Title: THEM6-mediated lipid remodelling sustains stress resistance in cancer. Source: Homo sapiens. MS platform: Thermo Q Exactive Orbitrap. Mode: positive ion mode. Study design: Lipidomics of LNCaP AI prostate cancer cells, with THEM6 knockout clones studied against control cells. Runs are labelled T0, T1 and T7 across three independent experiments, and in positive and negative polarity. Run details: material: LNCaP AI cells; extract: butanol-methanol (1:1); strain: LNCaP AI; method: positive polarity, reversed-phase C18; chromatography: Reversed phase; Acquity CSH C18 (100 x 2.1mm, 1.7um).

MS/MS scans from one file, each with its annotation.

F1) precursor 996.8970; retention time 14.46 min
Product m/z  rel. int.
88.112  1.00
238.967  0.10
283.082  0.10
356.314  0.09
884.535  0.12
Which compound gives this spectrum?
Ion formula C64H118NO6+; adduct and structure open. Likely class: Glycerolipids.

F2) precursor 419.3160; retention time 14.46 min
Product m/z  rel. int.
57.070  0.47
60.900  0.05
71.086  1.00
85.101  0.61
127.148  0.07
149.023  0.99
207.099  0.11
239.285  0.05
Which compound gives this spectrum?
Level 4: C26H42O4 | [M+H]+.
Assigned peaks: 149.023 C8H5O3+ | 127.148 C9H19+ | 85.101 C6H13+ | 71.086 C5H11+ | 57.070 C4H9+

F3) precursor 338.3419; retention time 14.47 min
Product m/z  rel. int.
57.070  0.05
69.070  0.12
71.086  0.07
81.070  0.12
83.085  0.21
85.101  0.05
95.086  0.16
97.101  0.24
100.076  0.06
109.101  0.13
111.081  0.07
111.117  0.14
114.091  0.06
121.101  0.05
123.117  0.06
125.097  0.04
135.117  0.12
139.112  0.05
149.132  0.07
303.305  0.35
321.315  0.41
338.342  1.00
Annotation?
C22H44NO+; most likely C22H43NO as [M+H]+. No structure assigned.
Assigned peaks: 338.342 precursor | 321.315 C22H41O+ loss of NH3 | 303.305 C22H39+ loss of H2O + NH3 | 149.132 C11H17+ | 139.112 C9H15O+ | 135.117 C10H15+ | 125.097 C8H13O+ | 123.117 C9H15+ | 121.101 C9H13+ | 114.091 C6H12NO+ | 111.117 C8H15+ | 111.081 C7H11O+ | 109.101 C8H13+ | 100.076 C5H10NO+ | 97.101 C7H13+ | 95.086 C7H11+ | 85.101 C6H13+ | 83.085 C6H11+ | 81.070 C6H9+ | 71.086 C5H11+ | 69.070 C5H9+ | 57.070 C4H9+

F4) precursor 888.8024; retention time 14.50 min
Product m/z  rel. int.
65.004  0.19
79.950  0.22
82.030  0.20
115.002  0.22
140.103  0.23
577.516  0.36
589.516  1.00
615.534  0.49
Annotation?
triacylglycerol; TG 53:3; C56H102O6; [M+NH4]+.
Assigned peaks: 615.534 C40H71O4+ | 115.002 C4H3O4+ | 82.030 C4H4NO+

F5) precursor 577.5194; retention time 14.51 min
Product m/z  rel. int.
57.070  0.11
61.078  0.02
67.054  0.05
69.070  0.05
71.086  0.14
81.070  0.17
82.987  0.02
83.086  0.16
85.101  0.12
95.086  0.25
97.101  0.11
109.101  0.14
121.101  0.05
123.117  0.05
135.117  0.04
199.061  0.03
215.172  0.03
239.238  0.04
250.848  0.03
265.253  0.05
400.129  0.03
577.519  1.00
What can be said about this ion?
Ion formula C37H69O4+; adduct and structure open. Co-elutes with F4, which gives this ion as a fragment: possibly formed in the source.
Assigned peaks: 577.519 precursor | 265.253 C18H33O+ | 239.238 C16H31O+ | 135.117 C10H15+ | 123.117 C9H15+ | 121.101 C9H13+ | 109.101 C8H13+ | 97.101 C7H13+ | 95.086 C7H11+ | 85.101 C6H13+ | 83.086 C6H11+ | 81.070 C6H9+ | 71.086 C5H11+ | 69.070 C5H9+ | 67.054 C5H7+ | 57.070 C4H9+

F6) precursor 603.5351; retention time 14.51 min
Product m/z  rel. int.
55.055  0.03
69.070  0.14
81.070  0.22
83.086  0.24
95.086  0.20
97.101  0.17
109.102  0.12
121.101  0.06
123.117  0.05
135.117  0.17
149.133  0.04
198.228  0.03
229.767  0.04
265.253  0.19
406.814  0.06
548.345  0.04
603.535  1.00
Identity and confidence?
Ion formula C39H71O4+; adduct and structure open.
Assigned peaks: 603.535 precursor | 265.253 C18H33O+ | 149.133 C11H17+ | 135.117 C10H15+ | 123.117 C9H15+ | 121.101 C9H13+ | 109.102 C8H13+ | 97.101 C7H13+ | 95.086 C7H11+ | 83.086 C6H11+ | 81.070 C6H9+ | 69.070 C5H9+ | 55.055 C4H7+

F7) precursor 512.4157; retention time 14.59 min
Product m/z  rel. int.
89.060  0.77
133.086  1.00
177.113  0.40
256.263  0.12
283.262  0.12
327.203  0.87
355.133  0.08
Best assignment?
C26H58NO8+; most likely C26H54O8 as [M+NH4]+. No structure assigned.
Assigned peaks: 327.203 C14H31O8+ | 256.263 C16H34NO+ | 177.113 C8H17O4+ | 133.086 C6H13O3+ | 89.060 C4H9O2+
Chance of each structure for C26H54O8 [M+NH4]+: Dodecylheptaglycol, CCCCCCCCCCCCOCCOCCOCCOCCOCCOCCOCCO, p=0.30 | CCCCCCCCCCC(C)OCCOCCOCCOCCOCCOCCOCCO (in silico), p=0.05 | none of these, p=0.65

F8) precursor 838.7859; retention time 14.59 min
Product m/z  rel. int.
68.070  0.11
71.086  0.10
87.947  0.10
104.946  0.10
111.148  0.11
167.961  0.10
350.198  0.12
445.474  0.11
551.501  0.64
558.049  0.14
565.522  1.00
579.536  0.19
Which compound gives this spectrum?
[M+NH4]+ of TG 49:0, C52H100O6 (rule-based lipid annotation). Sum composition; the individual chains are not resolved.
Assigned peaks: 579.536 C37H71O4+ | 565.522 C36H69O4+ | 71.086 C5H11+

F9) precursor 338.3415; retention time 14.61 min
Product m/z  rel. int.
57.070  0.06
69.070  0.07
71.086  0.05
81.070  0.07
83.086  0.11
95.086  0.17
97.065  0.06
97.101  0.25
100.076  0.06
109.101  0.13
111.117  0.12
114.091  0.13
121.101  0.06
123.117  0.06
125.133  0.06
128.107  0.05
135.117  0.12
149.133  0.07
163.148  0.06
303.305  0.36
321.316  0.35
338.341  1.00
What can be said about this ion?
FA 22:1 amide, C22H43NO, [M+H]+ (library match).
Assigned peaks: 338.341 precursor | 321.316 C22H41O+ loss of NH3 | 303.305 C22H39+ loss of H2O + NH3 | 163.148 C12H19+ | 149.133 C11H17+ | 135.117 C10H15+ | 128.107 C7H14NO+ | 125.133 C9H17+ | 123.117 C9H15+ | 121.101 C9H13+ | 114.091 C6H12NO+ | 111.117 C8H15+ | 109.101 C8H13+ | 100.076 C5H10NO+ | 97.101 C7H13+ | 97.065 C6H9O+ | 95.086 C7H11+ | 83.086 C6H11+ | 81.070 C6H9+ | 71.086 C5H11+ | 69.070 C5H9+ | 57.070 C4H9+

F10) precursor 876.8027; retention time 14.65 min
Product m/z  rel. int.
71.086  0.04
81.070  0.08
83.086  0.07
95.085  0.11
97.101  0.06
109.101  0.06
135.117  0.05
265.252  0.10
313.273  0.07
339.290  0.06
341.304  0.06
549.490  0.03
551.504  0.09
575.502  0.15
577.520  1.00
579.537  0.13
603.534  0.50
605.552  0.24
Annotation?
Level 3: TG 52:2 | C55H102O6 | [M+NH4]+.
Assigned peaks: 605.552 C39H73O4+ | 603.534 C39H71O4+ | 579.537 C37H71O4+ | 577.520 C37H69O4+ | 575.502 C37H67O4+ | 551.504 C35H67O4+ | 339.290 C21H39O3+ | 313.273 C19H37O3+ | 265.252 C18H33O+ | 135.117 C10H15+ | 109.101 C8H13+ | 97.101 C7H13+ | 95.085 C7H11+ | 83.086 C6H11+ | 81.070 C6H9+

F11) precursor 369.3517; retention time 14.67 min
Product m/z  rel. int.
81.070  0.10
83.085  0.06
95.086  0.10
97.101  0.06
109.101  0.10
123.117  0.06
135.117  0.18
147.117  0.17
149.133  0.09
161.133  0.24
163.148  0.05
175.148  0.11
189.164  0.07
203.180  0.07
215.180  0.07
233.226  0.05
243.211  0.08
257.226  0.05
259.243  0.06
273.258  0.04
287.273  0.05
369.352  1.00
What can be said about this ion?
Ion formula C27H45+; adduct and structure open.
Assigned peaks: 369.352 precursor | 287.273 C21H35+ loss of C6H10 | 273.258 C20H33+ loss of C7H12 | 259.243 C19H31+ | 257.226 C19H29+ | 243.211 C18H27+ | 233.226 C17H29+ | 215.180 C16H23+ | 203.180 C15H23+ | 189.164 C14H21+ | 175.148 C13H19+ | 163.148 C12H19+ | 161.133 C12H17+ | 149.133 C11H17+ | 147.117 C11H15+ | 135.117 C10H15+ | 123.117 C9H15+ | 109.101 C8H13+ | 97.101 C7H13+ | 95.086 C7H11+ | 83.085 C6H11+ | 81.070 C6H9+

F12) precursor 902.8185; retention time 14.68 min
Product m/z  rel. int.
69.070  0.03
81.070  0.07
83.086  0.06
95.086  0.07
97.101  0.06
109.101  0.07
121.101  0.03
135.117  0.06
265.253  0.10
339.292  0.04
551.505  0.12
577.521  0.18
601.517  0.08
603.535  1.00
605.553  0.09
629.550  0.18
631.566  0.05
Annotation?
Level 3: TG 54:3 | C57H104O6 | [M+NH4]+.
Assigned peaks: 631.566 C41H75O4+ | 629.550 C41H73O4+ | 605.553 C39H73O4+ | 603.535 C39H71O4+ | 601.517 C39H69O4+ | 577.521 C37H69O4+ | 551.505 C35H67O4+ | 265.253 C18H33O+ | 135.117 C10H15+ | 109.101 C8H13+ | 97.101 C7H13+ | 95.086 C7H11+ | 83.086 C6H11+ | 81.070 C6H9+

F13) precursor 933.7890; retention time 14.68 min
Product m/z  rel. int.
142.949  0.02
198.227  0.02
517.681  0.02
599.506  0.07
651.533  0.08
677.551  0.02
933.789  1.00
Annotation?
Tentative composition C59H106NaO6+.
Assigned peaks: 933.789 precursor | 677.551 C43H74NaO4+ | 599.506 C39H67O4+

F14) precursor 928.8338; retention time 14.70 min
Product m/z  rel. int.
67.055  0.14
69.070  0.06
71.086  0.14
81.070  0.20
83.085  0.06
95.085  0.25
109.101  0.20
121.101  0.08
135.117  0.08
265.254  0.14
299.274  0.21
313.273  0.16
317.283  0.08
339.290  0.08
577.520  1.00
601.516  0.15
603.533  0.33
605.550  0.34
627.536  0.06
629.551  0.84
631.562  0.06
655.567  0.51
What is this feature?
Level 3: TG 56:4 | C59H106O6 | [M+NH4]+. Sum composition; the individual chains are not resolved.
Assigned peaks: 655.567 C43H75O4+ | 629.551 C41H73O4+ | 627.536 C41H71O4+ | 605.550 C39H73O4+ | 603.533 C39H71O4+ | 577.520 C37H69O4+ | 339.290 C21H39O3+ | 317.283 C22H37O+ | 313.273 C19H37O3+ | 299.274 C22H35+ | 265.254 C18H33O+ | 135.117 C10H15+ | 121.101 C9H13+ | 109.101 C8H13+ | 95.085 C7H11+ | 83.085 C6H11+ | 81.070 C6H9+ | 71.086 C5H11+ | 69.070 C5H9+ | 67.055 C5H7+

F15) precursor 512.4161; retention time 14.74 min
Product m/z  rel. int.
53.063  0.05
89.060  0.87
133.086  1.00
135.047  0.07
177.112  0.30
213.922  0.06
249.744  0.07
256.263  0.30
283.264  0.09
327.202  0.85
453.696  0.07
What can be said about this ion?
Ion formula C26H58NO8+; adduct and structure open. Likely class: Organooxygen compounds.
Assigned peaks: 327.202 C14H31O8+ | 256.263 C16H34NO+ | 177.112 C8H17O4+ | 133.086 C6H13O3+ | 89.060 C4H9O2+

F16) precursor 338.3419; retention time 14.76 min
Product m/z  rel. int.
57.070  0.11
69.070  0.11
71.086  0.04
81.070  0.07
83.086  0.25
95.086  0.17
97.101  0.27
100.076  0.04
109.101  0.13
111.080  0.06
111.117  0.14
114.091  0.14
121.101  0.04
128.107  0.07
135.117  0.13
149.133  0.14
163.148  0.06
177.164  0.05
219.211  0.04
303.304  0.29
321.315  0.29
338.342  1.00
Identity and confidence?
C22H44NO+; most likely C22H43NO as [M+H]+. No structure assigned. Likely class: Fatty Acyls.
Assigned peaks: 338.342 precursor | 321.315 C22H41O+ loss of NH3 | 303.304 C22H39+ loss of H2O + NH3 | 177.164 C13H21+ | 163.148 C12H19+ | 149.133 C11H17+ | 135.117 C10H15+ | 128.107 C7H14NO+ | 121.101 C9H13+ | 114.091 C6H12NO+ | 111.117 C8H15+ | 111.080 C7H11O+ | 109.101 C8H13+ | 100.076 C5H10NO+ | 97.101 C7H13+ | 95.086 C7H11+ | 83.086 C6H11+ | 81.070 C6H9+ | 71.086 C5H11+ | 69.070 C5H9+ | 57.070 C4H9+

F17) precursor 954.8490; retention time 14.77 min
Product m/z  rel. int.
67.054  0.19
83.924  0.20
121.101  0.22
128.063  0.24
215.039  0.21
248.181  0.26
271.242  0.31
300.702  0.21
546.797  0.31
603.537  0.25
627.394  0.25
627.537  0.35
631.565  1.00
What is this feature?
C61H112NO6+; most likely C61H108O6 as [M+NH4]+. No structure assigned. Likely class: Glycerolipids.
Assigned peaks: 631.565 C41H75O4+ | 627.537 C41H71O4+ | 603.537 C39H71O4+ | 271.242 C20H31+ | 128.063 C10H8+• | 121.101 C9H13+ | 67.054 C5H7+

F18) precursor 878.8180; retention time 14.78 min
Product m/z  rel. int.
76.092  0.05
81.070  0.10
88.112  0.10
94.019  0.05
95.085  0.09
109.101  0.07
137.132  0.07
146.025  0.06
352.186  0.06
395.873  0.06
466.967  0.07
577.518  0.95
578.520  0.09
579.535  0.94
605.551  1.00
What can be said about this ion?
Ion formula C55H108NO6+; adduct and structure open.
Assigned peaks: 605.551 C39H73O4+ | 579.535 C37H71O4+ | 577.518 C37H69O4+ | 137.132 C10H17+ | 109.101 C8H13+ | 95.085 C7H11+ | 81.070 C6H9+

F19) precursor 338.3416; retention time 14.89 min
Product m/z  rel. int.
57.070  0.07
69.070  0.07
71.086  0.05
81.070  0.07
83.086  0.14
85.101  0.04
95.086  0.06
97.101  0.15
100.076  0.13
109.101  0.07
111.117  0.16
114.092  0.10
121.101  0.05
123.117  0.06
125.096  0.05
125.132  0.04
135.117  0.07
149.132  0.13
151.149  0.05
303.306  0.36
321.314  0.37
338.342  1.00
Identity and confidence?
C22H44NO+; most likely C22H43NO as [M+H]+. No structure assigned.
Assigned peaks: 338.342 precursor | 321.314 C22H41O+ loss of NH3 | 303.306 C22H39+ loss of H2O + NH3 | 151.149 C11H19+ | 149.132 C11H17+ | 135.117 C10H15+ | 125.132 C9H17+ | 125.096 C8H13O+ | 123.117 C9H15+ | 121.101 C9H13+ | 114.092 C6H12NO+ | 111.117 C8H15+ | 109.101 C8H13+ | 100.076 C5H10NO+ | 97.101 C7H13+ | 95.086 C7H11+ | 85.101 C6H13+ | 83.086 C6H11+ | 81.070 C6H9+ | 71.086 C5H11+ | 69.070 C5H9+ | 57.070 C4H9+

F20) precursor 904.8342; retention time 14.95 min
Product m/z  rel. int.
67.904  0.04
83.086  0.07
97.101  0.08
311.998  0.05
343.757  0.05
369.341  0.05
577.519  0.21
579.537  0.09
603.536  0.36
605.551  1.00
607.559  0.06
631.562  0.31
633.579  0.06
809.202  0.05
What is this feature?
triacylglycerol; TG 54:2; C57H106O6; [M+NH4]+. Sum composition; the individual chains are not resolved.
Assigned peaks: 633.579 C41H77O4+ | 605.551 C39H73O4+ | 603.536 C39H71O4+ | 579.537 C37H71O4+ | 577.519 C37H69O4+ | 97.101 C7H13+ | 83.086 C6H11+
